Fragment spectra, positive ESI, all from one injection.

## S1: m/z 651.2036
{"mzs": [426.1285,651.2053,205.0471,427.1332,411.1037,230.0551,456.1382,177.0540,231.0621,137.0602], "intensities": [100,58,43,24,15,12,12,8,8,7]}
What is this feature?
C32H36NaO13+; most likely C32H36O13 as [M+Na]+. No structure assigned. Estimated probability 0.98. tR 202 s.
Annotated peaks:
  m/z 651.2053 precursor
  m/z 456.1382 C22H25NaO9+•
  m/z 411.1037 C20H20NaO8+
  m/z 231.0621 C11H12NaO4+
  m/z 230.0551 C11H11NaO4+•
  m/z 205.0471 C9H10NaO4+
  m/z 177.0540 C10H9O3+

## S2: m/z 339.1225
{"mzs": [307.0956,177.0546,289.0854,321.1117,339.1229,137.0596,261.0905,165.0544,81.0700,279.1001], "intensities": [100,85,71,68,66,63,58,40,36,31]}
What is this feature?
Ion formula C20H19O5+; adduct and structure open. Estimated probability 1.00. tR 204 s.
Annotated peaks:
  m/z 339.1229 precursor
  m/z 321.1117 C20H17O4+ (loss of H2O)
  m/z 307.0956 C19H15O4+ (loss of CH4O)
  m/z 289.0854 C19H13O3+ (loss of CH6O2)
  m/z 279.1001 C18H15O3+ (loss of C2H4O2)
  m/z 261.0905 C18H13O2+ (loss of C2H6O3)
  m/z 177.0546 C10H9O3+
  m/z 165.0544 C9H9O3+
  m/z 81.0700 C6H9+

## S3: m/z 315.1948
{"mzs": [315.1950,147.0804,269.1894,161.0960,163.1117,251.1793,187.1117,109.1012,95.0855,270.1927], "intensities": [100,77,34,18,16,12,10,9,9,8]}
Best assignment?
Level 3: related to the [M+H-H2O]+ ion of 7-hydroxy-1,4a-dimethyl-9-oxo-7-propan-2-yl-2,3,4,4b,5,6,10,10a-octahydrophenanthrene-1-carboxylic acid, CC(C)C1(O)C=C2C(=O)CC3C(C)(C(=O)O)CCCC3(C)C2CC1, with -H2 (-2.0157 Da). Ion formula C20H27O3+. Treat the relationship as a lead only. tR 204 s.
Annotated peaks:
  m/z 315.1950 precursor
  m/z 269.1894 C19H25O+ (loss of CH2O2)
  m/z 251.1793 C19H23+ (loss of CH2O2 + H2O)
  m/z 187.1117 C13H15O+
  m/z 163.1117 C11H15O+
  m/z 161.0960 C11H13O+
  m/z 147.0804 C10H11O+
  m/z 109.1012 C8H13+
  m/z 95.0855 C7H11+

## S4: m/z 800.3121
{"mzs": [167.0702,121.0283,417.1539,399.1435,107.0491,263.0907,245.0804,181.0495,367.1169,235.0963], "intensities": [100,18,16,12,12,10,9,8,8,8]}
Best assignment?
C40H50NO16+; most likely C40H46O16 as [M+NH4]+. No structure assigned. Estimated probability 0.93. tR 205 s.
Annotated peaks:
  m/z 417.1539 C22H25O8+
  m/z 399.1435 C22H23O7+
  m/z 367.1169 C21H19O6+
  m/z 263.0907 C14H15O5+
  m/z 245.0804 C14H13O4+
  m/z 235.0963 C13H15O4+
  m/z 181.0495 C9H9O4+
  m/z 167.0702 C9H11O3+
  m/z 121.0283 C7H5O2+
  m/z 107.0491 C7H7O+
Structure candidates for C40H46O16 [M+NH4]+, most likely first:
  G b S r S acetate, COc1cc(C(OC(C)=O)C(COC(C)=O)Oc2c(OC)cc(C3OCC4C(c5cc(OC)c(OC(C)=O)c(OC)c5)OCC34)cc2OC)ccc1OC(C)=O: 16%
  COc1cc(C2OCC3C(c4cc(OC)c(OC(COC(C)=O)C(OC(C)=O)c5cc(OC)c(OC(C)=O)c(OC)c5)c(OC)c4)OCC23)ccc1OC(C)=O (in silico): 3%
  other: 81%

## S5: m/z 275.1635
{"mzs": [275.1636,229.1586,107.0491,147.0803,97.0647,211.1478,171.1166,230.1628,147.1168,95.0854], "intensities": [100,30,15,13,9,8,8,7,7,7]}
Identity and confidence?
Ion formula C17H23O3+; adduct and structure open. Estimated probability 1.00. tR 205 s.
Annotated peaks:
  m/z 275.1636 precursor
  m/z 229.1586 C16H21O+ (loss of CH2O2)
  m/z 211.1478 C16H19+ (loss of CH2O2 + H2O)
  m/z 171.1166 C13H15+
  m/z 147.1168 C11H15+
  m/z 147.0803 C10H11O+
  m/z 107.0491 C7H7O+
  m/z 97.0647 C6H9O+
  m/z 95.0854 C7H11+

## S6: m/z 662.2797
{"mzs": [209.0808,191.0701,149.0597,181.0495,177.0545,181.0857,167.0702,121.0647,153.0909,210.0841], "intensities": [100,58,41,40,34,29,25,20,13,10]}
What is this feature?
C33H44NO13+; most likely C33H40O13 as [M+NH4]+. No structure assigned. Estimated probability 1.00. tR 206 s.
Annotated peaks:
  m/z 209.0808 C11H13O4+
  m/z 191.0701 C11H11O3+
  m/z 181.0857 C10H13O3+
  m/z 181.0495 C9H9O4+
  m/z 177.0545 C10H9O3+
  m/z 167.0702 C9H11O3+
  m/z 153.0909 C9H13O2+
  m/z 149.0597 C9H9O2+

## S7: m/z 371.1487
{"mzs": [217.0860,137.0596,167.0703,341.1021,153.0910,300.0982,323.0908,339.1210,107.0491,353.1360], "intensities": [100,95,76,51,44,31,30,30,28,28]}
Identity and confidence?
Tentative composition C21H23O6+. Estimated probability 0.63. tR 207 s.
Annotated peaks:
  m/z 353.1360 C21H21O5+ (loss of H2O)
  m/z 341.1021 C19H17O6+ (loss of C2H6)
  m/z 339.1210 C20H19O5+ (loss of CH4O)
  m/z 323.0908 C19H15O5+ (loss of C2H8O)
  m/z 300.0982 C17H16O5+•
  m/z 217.0860 C13H13O3+
  m/z 167.0703 C9H11O3+
  m/z 153.0910 C9H13O2+
  m/z 107.0491 C7H7O+

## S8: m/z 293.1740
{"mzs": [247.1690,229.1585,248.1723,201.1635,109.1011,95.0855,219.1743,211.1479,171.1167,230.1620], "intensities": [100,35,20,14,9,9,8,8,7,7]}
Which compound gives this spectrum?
C17H25O4+; most likely C17H24O4 as [M+H]+. No structure assigned. Estimated probability 0.98. tR 207 s.
Annotated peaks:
  m/z 247.1690 C16H23O2+ (loss of CH2O2)
  m/z 229.1585 C16H21O+ (loss of CH2O2 + H2O)
  m/z 219.1743 C15H23O+ (loss of C2H2O3)
  m/z 211.1479 C16H19+ (loss of CH6O4)
  m/z 201.1635 C15H21+ (loss of C2H4O4)
  m/z 171.1167 C13H15+
  m/z 109.1011 C8H13+
  m/z 95.0855 C7H11+
Structure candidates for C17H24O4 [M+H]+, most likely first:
  Aquilarabietic acid K, CC1(C(=O)O)CCCC2(C)C3CCC(=O)CC3C(=O)CC12: 40%
  CC1(C(=O)O)CCCC2(C)C1CCC13OC1C(=O)CCC23: 6%
  CC1(C(=O)O)CCCC2(C)C1CCC1=CC(=O)CCC12O: 5%
  other: 49%

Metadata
Species: Mus musculus
MS platform: Q Exactive
Study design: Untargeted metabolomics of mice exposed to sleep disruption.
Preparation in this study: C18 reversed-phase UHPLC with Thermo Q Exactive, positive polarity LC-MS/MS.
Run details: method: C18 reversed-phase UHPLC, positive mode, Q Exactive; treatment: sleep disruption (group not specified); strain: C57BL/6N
Title: ONR MouseStudy
Tags: Sleep disruption
Accession: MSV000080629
